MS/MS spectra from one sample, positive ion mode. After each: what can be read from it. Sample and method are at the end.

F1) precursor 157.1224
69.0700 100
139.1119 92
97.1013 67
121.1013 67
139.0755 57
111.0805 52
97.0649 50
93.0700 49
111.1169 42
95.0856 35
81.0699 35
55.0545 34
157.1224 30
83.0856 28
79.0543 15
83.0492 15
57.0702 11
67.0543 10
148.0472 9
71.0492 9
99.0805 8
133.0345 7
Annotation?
Ion C9H17O2+, likely [M+H]+ of C9H16O2; structure open. Elutes at 2.2 min.
Peak formulas, by exact mass: 157.1224 = C9H17O2+ precursor | 139.1119 = C9H15O+ (H2O lost) | 121.1013 = C9H13+ (2 H2O lost) | 111.1169 = C8H15+ (CH2O2 lost) | 111.0805 = C7H11O+ (C2H6O lost) | 99.0805 = C6H11O+ (C3H6O lost) | 97.1013 = C7H13+ (C2H4O2 lost) | 97.0649 = C6H9O+ (C3H8O lost) | 95.0856 = C7H11+ (C2H6O2 lost) | 93.0700 = C7H9+ (C2H8O2 lost) | 83.0856 = C6H11+ (C3H6O2 lost) | 83.0492 = C5H7O+ (C4H10O lost) | 81.0699 = C6H9+ (C3H8O2 lost) | 79.0543 = C6H7+ (C3H10O2 lost) | 71.0492 = C4H7O+ (C5H10O lost) | 69.0700 = C5H9+ (C4H8O2 lost) | 67.0543 = C5H7+ (C4H10O2 lost) | 57.0702 = C4H9+ (C5H8O2 lost) | 55.0545 = C4H7+ (C5H10O2 lost)
Chance of each structure for C9H16O2 [M+H]+: Hept-trans-2-en-1-yl acetate, CCCCC=CCOC(C)=O, p=0.03 | hex-2-en-1-yl propanoate, CCCC=CCOC(=O)CC, p=0.03 | Delta-nonalactone, CCCCC1CCCC(=O)O1, p=0.03 | Allyl hexanoate, C=CCOC(=O)CCCCC, p=0.03 | other, p=0.88

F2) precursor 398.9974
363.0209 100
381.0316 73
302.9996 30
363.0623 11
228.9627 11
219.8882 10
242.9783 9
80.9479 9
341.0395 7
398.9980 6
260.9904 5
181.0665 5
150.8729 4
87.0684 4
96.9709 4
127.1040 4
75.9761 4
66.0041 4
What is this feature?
No confident match or formula. Elutes at 2.7 min.

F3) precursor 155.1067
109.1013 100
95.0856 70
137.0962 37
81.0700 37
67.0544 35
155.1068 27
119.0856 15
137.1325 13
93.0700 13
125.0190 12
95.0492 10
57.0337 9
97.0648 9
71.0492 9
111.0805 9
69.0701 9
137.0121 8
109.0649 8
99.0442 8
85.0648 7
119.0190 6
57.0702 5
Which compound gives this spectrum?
The ion is C9H15O2+. Elutes at 2.3 min.
Peak formulas, by exact mass: 155.1068 = C9H15O2+ precursor | 137.0962 = C9H13O+ (H2O lost) | 119.0856 = C9H11+ (2 H2O lost) | 111.0805 = C7H11O+ (C2H4O lost) | 109.1013 = C8H13+ (CH2O2 lost) | 109.0649 = C7H9O+ (C2H6O lost) | 99.0442 = C5H7O2+ (C4H8 lost) | 97.0648 = C6H9O+ (C3H6O lost) | 95.0856 = C7H11+ (C2H4O2 lost) | 95.0492 = C6H7O+ (C3H8O lost) | 93.0700 = C7H9+ (C2H6O2 lost) | 85.0648 = C5H9O+ (C4H6O lost) | 81.0700 = C6H9+ (C3H6O2 lost) | 71.0492 = C4H7O+ (C5H8O lost) | 69.0701 = C5H9+ (C4H6O2 lost) | 67.0544 = C5H7+ (C4H8O2 lost) | 57.0702 = C4H9+ (C5H6O2 lost) | 57.0337 = C3H5O+ (C6H10O lost)

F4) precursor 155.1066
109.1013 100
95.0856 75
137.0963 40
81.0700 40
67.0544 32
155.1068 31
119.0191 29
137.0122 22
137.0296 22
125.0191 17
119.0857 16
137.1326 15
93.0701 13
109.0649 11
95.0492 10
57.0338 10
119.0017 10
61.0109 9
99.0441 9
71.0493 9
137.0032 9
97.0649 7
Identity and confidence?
The ion is C9H15O2+. Elutes at 2.6 min.
Peak formulas, by exact mass: 155.1068 = C9H15O2+ precursor | 137.0963 = C9H13O+ (H2O lost) | 119.0857 = C9H11+ (2 H2O lost) | 109.1013 = C8H13+ (CH2O2 lost) | 109.0649 = C7H9O+ (C2H6O lost) | 99.0441 = C5H7O2+ (C4H8 lost) | 97.0649 = C6H9O+ (C3H6O lost) | 95.0856 = C7H11+ (C2H4O2 lost) | 95.0492 = C6H7O+ (C3H8O lost) | 93.0701 = C7H9+ (C2H6O2 lost) | 81.0700 = C6H9+ (C3H6O2 lost) | 71.0493 = C4H7O+ (C5H8O lost) | 67.0544 = C5H7+ (C4H8O2 lost) | 57.0338 = C3H5O+ (C6H10O lost)

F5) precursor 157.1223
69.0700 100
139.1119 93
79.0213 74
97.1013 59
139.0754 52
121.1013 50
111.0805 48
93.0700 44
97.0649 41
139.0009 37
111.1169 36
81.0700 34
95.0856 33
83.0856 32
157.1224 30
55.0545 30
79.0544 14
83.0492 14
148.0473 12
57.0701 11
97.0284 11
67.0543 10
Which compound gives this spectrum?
Ion C9H17O2+, likely [M+H]+ of C9H16O2; structure open. Elutes at 2.5 min.
Peak formulas, by exact mass: 157.1224 = C9H17O2+ precursor | 139.1119 = C9H15O+ (H2O lost) | 121.1013 = C9H13+ (2 H2O lost) | 111.1169 = C8H15+ (CH2O2 lost) | 111.0805 = C7H11O+ (C2H6O lost) | 97.1013 = C7H13+ (C2H4O2 lost) | 97.0649 = C6H9O+ (C3H8O lost) | 95.0856 = C7H11+ (C2H6O2 lost) | 93.0700 = C7H9+ (C2H8O2 lost) | 83.0856 = C6H11+ (C3H6O2 lost) | 83.0492 = C5H7O+ (C4H10O lost) | 81.0700 = C6H9+ (C3H8O2 lost) | 79.0544 = C6H7+ (C3H10O2 lost) | 69.0700 = C5H9+ (C4H8O2 lost) | 67.0543 = C5H7+ (C4H10O2 lost) | 57.0701 = C4H9+ (C5H8O2 lost) | 55.0545 = C4H7+ (C5H10O2 lost)
Chance of each structure for C9H16O2 [M+H]+: Delta-nonalactone, CCCCC1CCCC(=O)O1, p=0.10 | other, p=0.90

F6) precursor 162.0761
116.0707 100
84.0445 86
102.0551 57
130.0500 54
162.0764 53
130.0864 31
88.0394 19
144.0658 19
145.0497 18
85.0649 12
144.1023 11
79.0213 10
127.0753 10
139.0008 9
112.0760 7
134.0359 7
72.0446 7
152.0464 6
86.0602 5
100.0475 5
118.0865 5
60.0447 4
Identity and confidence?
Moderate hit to Glutamic acid gamma methyl ester, COC(=O)CCC(N)C(=O)O; C6H11NO4 as [M+H]+. The formula is firmer than the structure. Elutes at 2.8 min.
Peak formulas, by exact mass: 162.0764 = C6H12NO4+ precursor | 145.0497 = C6H9O4+ (NH3 lost) | 144.0658 = C6H10NO3+ (H2O lost) | 130.0500 = C5H8NO3+ (CH4O lost) | 116.0707 = C5H10NO2+ (CH2O2 lost) | 102.0551 = C4H8NO2+ (C2H4O2 lost) | 84.0445 = C4H6NO+ (C2H6O3 lost)

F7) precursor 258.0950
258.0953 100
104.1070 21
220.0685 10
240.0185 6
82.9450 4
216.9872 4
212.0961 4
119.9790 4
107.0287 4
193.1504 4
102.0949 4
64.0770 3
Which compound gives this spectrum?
No annotation. Elutes at 2.8 min.

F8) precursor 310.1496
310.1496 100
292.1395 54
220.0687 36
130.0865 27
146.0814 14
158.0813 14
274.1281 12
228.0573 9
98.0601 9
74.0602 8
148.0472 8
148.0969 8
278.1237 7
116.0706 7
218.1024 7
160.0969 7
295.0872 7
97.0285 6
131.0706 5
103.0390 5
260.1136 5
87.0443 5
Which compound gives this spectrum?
Ion C12H24NO8+, likely [M+H]+ of C12H23NO8; structure open. Elutes at 2.3 min.
Peak formulas, by exact mass: 310.1496 = C12H24NO8+ precursor | 292.1395 = C12H22NO7+ (H2O lost) | 278.1237 = C11H20NO7+ (CH4O lost) | 274.1281 = C12H20NO6+ (2 H2O lost) | 260.1136 = C11H18NO6+ (CH6O2 lost) | 218.1024 = C9H16NO5+ (C3H8O3 lost) | 160.0969 = C7H14NO3+ (C5H10O5 lost) | 158.0813 = C7H12NO3+ (C5H12O5 lost) | 148.0969 = C6H14NO3+ (C6H10O5 lost) | 146.0814 = C6H12NO3+ (C6H12O5 lost) | 131.0706 = C6H11O3+ (C6H13NO5 lost) | 130.0865 = C6H12NO2+ (C6H12O6 lost) | 116.0706 = C5H10NO2+ (C7H14O6 lost) | 103.0390 = C4H7O3+ | 98.0601 = C5H8NO+ | 97.0285 = C5H5O2+ | 87.0443 = C4H7O2+ | 74.0602 = C3H8NO+

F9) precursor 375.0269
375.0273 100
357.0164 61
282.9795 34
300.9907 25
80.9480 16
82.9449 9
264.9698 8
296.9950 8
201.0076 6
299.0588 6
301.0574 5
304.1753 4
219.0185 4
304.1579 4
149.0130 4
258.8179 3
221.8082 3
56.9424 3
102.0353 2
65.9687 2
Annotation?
No annotation. Elutes at 2.8 min.

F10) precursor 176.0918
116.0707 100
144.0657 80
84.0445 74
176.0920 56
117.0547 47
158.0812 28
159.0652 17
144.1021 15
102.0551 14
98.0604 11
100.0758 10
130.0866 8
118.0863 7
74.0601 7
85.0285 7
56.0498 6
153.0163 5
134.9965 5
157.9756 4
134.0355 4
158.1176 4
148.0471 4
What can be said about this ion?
Level 3: related to the [M+H]+ ion of Glutamic acid gamma methyl ester, COC(=O)CCC(N)C(=O)O, with +CH2 (+14.0157 Da). That gives C7H13NO4 ([M+H]+). The scaffold is a hypothesis. Elutes at 2.8 min.
Peak formulas, by exact mass: 176.0920 = C7H14NO4+ precursor | 159.0652 = C7H11O4+ (NH3 lost) | 158.0812 = C7H12NO3+ (H2O lost) | 144.0657 = C6H10NO3+ (CH4O lost) | 130.0866 = C6H12NO2+ (CH2O2 lost) | 117.0547 = C5H9O3+ (C2H5NO lost) | 116.0707 = C5H10NO2+ (C2H4O2 lost) | 102.0551 = C4H8NO2+ (C3H6O2 lost) | 98.0604 = C5H8NO+ (C2H6O3 lost) | 85.0285 = C4H5O2+ (C3H9NO2 lost) | 84.0445 = C4H6NO+ (C3H8O3 lost) | 56.0498 = C3H6N+ (C4H8O4 lost)

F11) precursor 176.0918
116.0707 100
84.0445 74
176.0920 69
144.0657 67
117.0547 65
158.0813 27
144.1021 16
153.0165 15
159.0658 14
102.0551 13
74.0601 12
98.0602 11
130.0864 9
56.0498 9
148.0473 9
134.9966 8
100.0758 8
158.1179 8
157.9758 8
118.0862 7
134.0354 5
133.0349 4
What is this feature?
Ion C7H14NO4+, likely [M+H]+ of C7H13NO4; structure open. Likely class: Carboxylic acids and derivatives. Elutes at 2.4 min.
Peak formulas, by exact mass: 176.0920 = C7H14NO4+ precursor | 159.0658 = C7H11O4+ (NH3 lost) | 158.0813 = C7H12NO3+ (H2O lost) | 144.0657 = C6H10NO3+ (CH4O lost) | 130.0864 = C6H12NO2+ (CH2O2 lost) | 118.0862 = C5H12NO2+ (C2H2O2 lost) | 117.0547 = C5H9O3+ (C2H5NO lost) | 116.0707 = C5H10NO2+ (C2H4O2 lost) | 102.0551 = C4H8NO2+ (C3H6O2 lost) | 100.0758 = C5H10NO+ (C2H4O3 lost) | 98.0602 = C5H8NO+ (C2H6O3 lost) | 84.0445 = C4H6NO+ (C3H8O3 lost) | 74.0601 = C3H8NO+ (C4H6O3 lost) | 56.0498 = C3H6N+ (C4H8O4 lost)

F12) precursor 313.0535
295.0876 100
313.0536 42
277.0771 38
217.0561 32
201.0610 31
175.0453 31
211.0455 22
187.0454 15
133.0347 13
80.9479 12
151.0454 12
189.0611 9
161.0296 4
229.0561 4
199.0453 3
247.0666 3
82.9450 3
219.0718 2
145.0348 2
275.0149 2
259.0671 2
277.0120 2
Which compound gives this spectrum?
Not annotated. Elutes at 2.7 min.

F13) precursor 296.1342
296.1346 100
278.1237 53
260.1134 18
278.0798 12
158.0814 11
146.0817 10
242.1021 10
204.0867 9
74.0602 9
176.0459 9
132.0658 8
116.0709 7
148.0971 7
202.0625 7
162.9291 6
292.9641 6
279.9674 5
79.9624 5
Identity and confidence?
The ion is C11H22NO8+. Elutes at 2.5 min.
Peak formulas, by exact mass: 296.1346 = C11H22NO8+ precursor | 278.1237 = C11H20NO7+ (H2O lost) | 260.1134 = C11H18NO6+ (2 H2O lost) | 242.1021 = C11H16NO5+ (3 H2O lost) | 204.0867 = C8H14NO5+ (C3H8O3 lost) | 158.0814 = C7H12NO3+ (C4H10O5 lost) | 148.0971 = C6H14NO3+ (C5H8O5 lost) | 146.0817 = C6H12NO3+ (C5H10O5 lost) | 132.0658 = C5H10NO3+ (C6H12O5 lost) | 116.0709 = C5H10NO2+ (C6H12O6 lost) | 74.0602 = C3H8NO+

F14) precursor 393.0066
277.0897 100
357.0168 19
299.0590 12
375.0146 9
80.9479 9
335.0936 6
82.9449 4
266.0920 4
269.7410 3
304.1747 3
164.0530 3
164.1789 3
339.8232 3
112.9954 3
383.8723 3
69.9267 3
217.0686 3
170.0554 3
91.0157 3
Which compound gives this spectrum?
Not annotated. Elutes at 2.8 min.

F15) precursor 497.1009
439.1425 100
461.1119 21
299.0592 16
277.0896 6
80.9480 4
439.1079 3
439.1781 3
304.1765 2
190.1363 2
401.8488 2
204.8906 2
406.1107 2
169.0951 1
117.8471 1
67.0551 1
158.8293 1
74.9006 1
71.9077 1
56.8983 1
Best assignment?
No annotation. Elutes at 2.5 min.

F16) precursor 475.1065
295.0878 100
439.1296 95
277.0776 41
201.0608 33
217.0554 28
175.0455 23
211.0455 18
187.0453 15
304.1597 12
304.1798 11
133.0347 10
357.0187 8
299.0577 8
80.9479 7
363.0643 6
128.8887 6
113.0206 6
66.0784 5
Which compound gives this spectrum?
Unknown. Elutes at 2.5 min.

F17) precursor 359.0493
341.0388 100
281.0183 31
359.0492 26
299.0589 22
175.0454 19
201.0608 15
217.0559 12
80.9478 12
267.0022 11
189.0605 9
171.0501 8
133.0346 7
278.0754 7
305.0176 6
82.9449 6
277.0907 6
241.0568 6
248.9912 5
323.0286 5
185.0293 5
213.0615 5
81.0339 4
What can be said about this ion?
No annotation. Elutes at 2.5 min.

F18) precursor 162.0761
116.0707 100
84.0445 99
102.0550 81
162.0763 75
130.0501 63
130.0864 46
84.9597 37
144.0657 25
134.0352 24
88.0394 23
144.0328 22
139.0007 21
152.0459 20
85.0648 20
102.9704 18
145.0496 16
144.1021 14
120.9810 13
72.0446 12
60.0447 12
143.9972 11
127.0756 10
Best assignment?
No annotation. Elutes at 2.4 min.

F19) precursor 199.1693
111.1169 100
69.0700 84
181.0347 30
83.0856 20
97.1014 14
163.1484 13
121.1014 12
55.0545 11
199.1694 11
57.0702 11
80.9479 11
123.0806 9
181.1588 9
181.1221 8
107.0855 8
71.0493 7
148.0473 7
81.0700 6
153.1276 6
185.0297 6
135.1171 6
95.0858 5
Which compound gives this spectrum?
The ion is C12H23O2+. Elutes at 2.3 min.
Peak formulas, by exact mass: 199.1694 = C12H23O2+ precursor | 181.1588 = C12H21O+ (H2O lost) | 163.1484 = C12H19+ (2 H2O lost) | 153.1276 = C10H17O+ (C2H6O lost) | 135.1171 = C10H15+ (C2H8O2 lost) | 121.1014 = C9H13+ (C3H10O2 lost) | 111.1169 = C8H15+ (C4H8O2 lost) | 107.0855 = C8H11+ (C4H12O2 lost) | 97.1014 = C7H13+ (C5H10O2 lost) | 95.0858 = C7H11+ (C5H12O2 lost) | 83.0856 = C6H11+ (C6H12O2 lost) | 81.0700 = C6H9+ (C6H14O2 lost) | 71.0493 = C4H7O+ (C8H16O lost) | 69.0700 = C5H9+ (C7H14O2 lost) | 57.0702 = C4H9+ (C8H14O2 lost) | 55.0545 = C4H7+ (C8H16O2 lost)

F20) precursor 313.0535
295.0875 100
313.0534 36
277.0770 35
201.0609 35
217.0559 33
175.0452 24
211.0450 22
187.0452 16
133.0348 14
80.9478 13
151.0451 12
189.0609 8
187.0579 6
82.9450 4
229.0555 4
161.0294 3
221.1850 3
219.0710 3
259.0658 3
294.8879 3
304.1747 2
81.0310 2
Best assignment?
Not annotated. Elutes at 2.3 min.

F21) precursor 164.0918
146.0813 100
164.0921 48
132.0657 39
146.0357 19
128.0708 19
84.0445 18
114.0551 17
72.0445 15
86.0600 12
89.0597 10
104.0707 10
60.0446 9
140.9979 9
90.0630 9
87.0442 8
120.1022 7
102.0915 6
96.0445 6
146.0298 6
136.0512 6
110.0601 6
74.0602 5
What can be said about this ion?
Ion C6H14NO4+, likely [M+H]+ of C6H13NO4; structure open. Elutes at 2.5 min.
Peak formulas, by exact mass: 164.0921 = C6H14NO4+ precursor | 146.0813 = C6H12NO3+ (H2O lost) | 132.0657 = C5H10NO3+ (CH4O lost) | 128.0708 = C6H10NO2+ (2 H2O lost) | 120.1022 = C5H14NO2+ (CO2 lost) | 114.0551 = C5H8NO2+ (CH6O2 lost) | 110.0601 = C6H8NO+ (3 H2O lost) | 104.0707 = C4H10NO2+ (C2H4O2 lost) | 102.0915 = C5H12NO+ (CH2O3 lost) | 96.0445 = C5H6NO+ (CH8O3 lost) | 89.0597 = C4H9O2+ (C2H5NO2 lost) | 87.0442 = C4H7O2+ (C2H7NO2 lost) | 86.0600 = C4H8NO+ (C2H6O3 lost) | 84.0445 = C4H6NO+ (C2H8O3 lost) | 74.0602 = C3H8NO+ (C3H6O3 lost) | 72.0445 = C3H6NO+ (C3H8O3 lost) | 60.0446 = C2H6NO+ (C4H8O3 lost)

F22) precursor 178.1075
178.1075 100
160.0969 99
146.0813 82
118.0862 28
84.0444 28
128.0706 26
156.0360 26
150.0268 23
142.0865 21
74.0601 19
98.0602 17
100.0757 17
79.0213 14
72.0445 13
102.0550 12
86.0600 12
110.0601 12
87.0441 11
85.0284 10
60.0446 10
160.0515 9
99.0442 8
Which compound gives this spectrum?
Ion C7H16NO4+, likely [M+H]+ of C7H15NO4; structure open. Elutes at 2.7 min.
Peak formulas, by exact mass: 178.1075 = C7H16NO4+ precursor | 160.0969 = C7H14NO3+ (H2O lost) | 146.0813 = C6H12NO3+ (CH4O lost) | 142.0865 = C7H12NO2+ (2 H2O lost) | 128.0706 = C6H10NO2+ (CH6O2 lost) | 118.0862 = C5H12NO2+ (C2H4O2 lost) | 110.0601 = C6H8NO+ (CH8O3 lost) | 102.0550 = C4H8NO2+ (C3H8O2 lost) | 100.0757 = C5H10NO+ (C2H6O3 lost) | 99.0442 = C5H7O2+ (C2H9NO2 lost) | 98.0602 = C5H8NO+ (C2H8O3 lost) | 87.0441 = C4H7O2+ (C3H9NO2 lost) | 86.0600 = C4H8NO+ (C3H8O3 lost) | 85.0284 = C4H5O2+ (C3H11NO2 lost) | 84.0444 = C4H6NO+ (C3H10O3 lost) | 74.0601 = C3H8NO+ (C4H8O3 lost) | 72.0445 = C3H6NO+ (C4H10O3 lost) | 60.0446 = C2H6NO+ (C5H10O3 lost)

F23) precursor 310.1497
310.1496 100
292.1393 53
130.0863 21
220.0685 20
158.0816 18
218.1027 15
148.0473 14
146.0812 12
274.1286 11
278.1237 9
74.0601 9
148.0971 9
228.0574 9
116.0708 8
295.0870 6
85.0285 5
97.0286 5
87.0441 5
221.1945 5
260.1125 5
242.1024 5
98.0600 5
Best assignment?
Ion C12H24NO8+, likely [M+H]+ of C12H23NO8; structure open. Elutes at 2.7 min.
Peak formulas, by exact mass: 310.1496 = C12H24NO8+ precursor | 292.1393 = C12H22NO7+ (H2O lost) | 278.1237 = C11H20NO7+ (CH4O lost) | 274.1286 = C12H20NO6+ (2 H2O lost) | 260.1125 = C11H18NO6+ (CH6O2 lost) | 242.1024 = C11H16NO5+ (CH8O3 lost) | 218.1027 = C9H16NO5+ (C3H8O3 lost) | 158.0816 = C7H12NO3+ (C5H12O5 lost) | 148.0971 = C6H14NO3+ (C6H10O5 lost) | 146.0812 = C6H12NO3+ (C6H12O5 lost) | 130.0863 = C6H12NO2+ (C6H12O6 lost) | 116.0708 = C5H10NO2+ (C7H14O6 lost) | 98.0600 = C5H8NO+ | 97.0286 = C5H5O2+ | 87.0441 = C4H7O2+ | 85.0285 = C4H5O2+ | 74.0601 = C3H8NO+

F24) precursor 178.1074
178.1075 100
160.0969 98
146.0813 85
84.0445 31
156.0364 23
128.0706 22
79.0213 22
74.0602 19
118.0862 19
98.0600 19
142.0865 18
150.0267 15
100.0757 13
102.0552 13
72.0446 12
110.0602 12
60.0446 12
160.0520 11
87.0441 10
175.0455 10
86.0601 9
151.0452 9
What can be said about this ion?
Ion C7H16NO4+, likely [M+H]+ of C7H15NO4; structure open. Elutes at 2.3 min.
Peak formulas, by exact mass: 178.1075 = C7H16NO4+ precursor | 160.0969 = C7H14NO3+ (H2O lost) | 146.0813 = C6H12NO3+ (CH4O lost) | 142.0865 = C7H12NO2+ (2 H2O lost) | 128.0706 = C6H10NO2+ (CH6O2 lost) | 118.0862 = C5H12NO2+ (C2H4O2 lost) | 110.0602 = C6H8NO+ (CH8O3 lost) | 102.0552 = C4H8NO2+ (C3H8O2 lost) | 100.0757 = C5H10NO+ (C2H6O3 lost) | 98.0600 = C5H8NO+ (C2H8O3 lost) | 87.0441 = C4H7O2+ (C3H9NO2 lost) | 86.0601 = C4H8NO+ (C3H8O3 lost) | 84.0445 = C4H6NO+ (C3H10O3 lost) | 74.0602 = C3H8NO+ (C4H8O3 lost) | 72.0446 = C3H6NO+ (C4H10O3 lost) | 60.0446 = C2H6NO+ (C5H10O3 lost)

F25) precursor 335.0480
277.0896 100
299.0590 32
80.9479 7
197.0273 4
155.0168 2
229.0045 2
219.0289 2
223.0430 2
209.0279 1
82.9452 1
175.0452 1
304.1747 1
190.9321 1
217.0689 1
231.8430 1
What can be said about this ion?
Unknown. Elutes at 2.4 min.

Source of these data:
Listed for the study as a whole: Synechococcus, environmental samples
Acquired on: Q Exactive HF
Study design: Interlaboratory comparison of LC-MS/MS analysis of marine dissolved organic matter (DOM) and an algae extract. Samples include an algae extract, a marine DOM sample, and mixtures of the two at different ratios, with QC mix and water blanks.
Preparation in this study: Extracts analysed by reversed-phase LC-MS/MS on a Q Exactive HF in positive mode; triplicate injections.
Method: positive mode LC-MS/MS, Q Exactive HF
Study: DOM Interlab-LCMS 2021 - Lab24
Accession: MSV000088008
